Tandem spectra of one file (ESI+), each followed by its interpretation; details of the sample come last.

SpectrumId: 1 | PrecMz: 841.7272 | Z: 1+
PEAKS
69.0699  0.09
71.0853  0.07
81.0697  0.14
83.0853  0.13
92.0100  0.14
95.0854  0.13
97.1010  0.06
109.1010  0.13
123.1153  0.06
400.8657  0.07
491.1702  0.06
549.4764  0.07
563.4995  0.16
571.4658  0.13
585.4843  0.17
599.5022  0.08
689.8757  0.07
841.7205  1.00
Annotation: Best ion formula, uncertain: C52H98NaO6+. Elutes at 1538 s. Energy setting: 30.
Annotated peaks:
  841.7205: C52H98NaO6+ precursor
  585.4843: C36H66NaO4+
  563.4995: C34H68NaO4+
  109.1010: C8H13+
  97.1010: C7H13+
  95.0854: C7H11+
  83.0853: C6H11+
  81.0697: C6H9+
  71.0853: C5H11+
  69.0699: C5H9+

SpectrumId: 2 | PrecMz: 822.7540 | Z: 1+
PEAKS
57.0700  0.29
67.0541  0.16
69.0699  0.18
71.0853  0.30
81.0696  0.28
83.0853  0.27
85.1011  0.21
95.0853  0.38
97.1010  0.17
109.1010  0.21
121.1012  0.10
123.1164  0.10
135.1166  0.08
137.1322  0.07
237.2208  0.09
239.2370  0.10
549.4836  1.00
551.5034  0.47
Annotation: Level 3: TG 48:1 | C51H96O6 | [M+NH4]+. Sum composition; the individual chains are not resolved. Elutes at 1537 s. Energy setting: 30.
Annotated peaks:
  551.5034: C35H67O4+
  239.2370: C16H31O+
  237.2208: C16H29O+
  137.1322: C10H17+
  135.1166: C10H15+
  123.1164: C9H15+
  121.1012: C9H13+
  109.1010: C8H13+
  97.1010: C7H13+
  95.0853: C7H11+
  85.1011: C6H13+
  83.0853: C6H11+
  81.0696: C6H9+
  71.0853: C5H11+
  69.0699: C5H9+
  67.0541: C5H7+
  57.0700: C4H9+

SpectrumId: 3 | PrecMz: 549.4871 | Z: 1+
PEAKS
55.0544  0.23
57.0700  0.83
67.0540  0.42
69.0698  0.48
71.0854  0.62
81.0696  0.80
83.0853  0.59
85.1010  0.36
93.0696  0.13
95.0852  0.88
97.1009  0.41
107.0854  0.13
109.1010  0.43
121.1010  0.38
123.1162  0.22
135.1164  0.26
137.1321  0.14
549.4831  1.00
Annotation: Level 4: C35H65O4+. Co-elutes with scan 2, which gives this ion as a fragment: possibly formed in the source. Elutes at 1537 s. Energy setting: 30.
Annotated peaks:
  549.4831: C35H65O4+ precursor
  137.1321: C10H17+
  135.1164: C10H15+
  123.1162: C9H15+
  121.1010: C9H13+
  109.1010: C8H13+
  107.0854: C8H11+
  97.1009: C7H13+
  95.0852: C7H11+
  93.0696: C7H9+
  85.1010: C6H13+
  83.0853: C6H11+
  81.0696: C6H9+
  71.0854: C5H11+
  69.0698: C5H9+
  67.0540: C5H7+
  57.0700: C4H9+
  55.0544: C4H7+

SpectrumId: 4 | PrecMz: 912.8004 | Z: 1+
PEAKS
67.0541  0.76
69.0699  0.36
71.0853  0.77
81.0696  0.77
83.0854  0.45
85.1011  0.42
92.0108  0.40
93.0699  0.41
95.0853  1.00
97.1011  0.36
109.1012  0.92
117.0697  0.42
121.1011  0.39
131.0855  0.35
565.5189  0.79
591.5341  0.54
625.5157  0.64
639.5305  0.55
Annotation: Ion C58H106NO6+, likely [M+NH4]+ of C58H102O6; structure open. Likely class: Glycerolipids. Elutes at 1537 s. Energy setting: 30.
Annotated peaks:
  625.5157: C41H69O4+
  591.5341: C38H71O4+
  565.5189: C36H69O4+
  131.0855: C10H11+
  121.1011: C9H13+
  117.0697: C9H9+
  109.1012: C8H13+
  97.1011: C7H13+
  95.0853: C7H11+
  93.0699: C7H9+
  85.1011: C6H13+
  83.0854: C6H11+
  81.0696: C6H9+
  71.0853: C5H11+
  69.0699: C5H9+
  67.0541: C5H7+

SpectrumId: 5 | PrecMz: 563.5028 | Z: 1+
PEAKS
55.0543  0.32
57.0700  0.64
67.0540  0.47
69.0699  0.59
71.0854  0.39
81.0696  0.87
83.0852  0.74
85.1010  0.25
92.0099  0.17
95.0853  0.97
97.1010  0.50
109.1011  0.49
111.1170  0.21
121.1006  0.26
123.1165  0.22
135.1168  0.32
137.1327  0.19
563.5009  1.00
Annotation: Composition C36H67O4+; not identified further. Elutes at 1538 s. Energy setting: 30.
Annotated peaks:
  563.5009: C36H67O4+ precursor
  137.1327: C10H17+
  135.1168: C10H15+
  123.1165: C9H15+
  121.1006: C9H13+
  111.1170: C8H15+
  109.1011: C8H13+
  97.1010: C7H13+
  95.0853: C7H11+
  85.1010: C6H13+
  83.0852: C6H11+
  81.0696: C6H9+
  71.0854: C5H11+
  69.0699: C5H9+
  67.0540: C5H7+
  57.0700: C4H9+
  55.0543: C4H7+

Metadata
Organism: Mus musculus
Mass spectrometer: Thermo Q Exactive Orbitrap
Dose: 100 uM
Time: 96 h
Genotype: wild type
Treatment: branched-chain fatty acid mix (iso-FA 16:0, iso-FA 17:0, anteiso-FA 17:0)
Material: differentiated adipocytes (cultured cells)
Strain: 3T3-L1
Dataset: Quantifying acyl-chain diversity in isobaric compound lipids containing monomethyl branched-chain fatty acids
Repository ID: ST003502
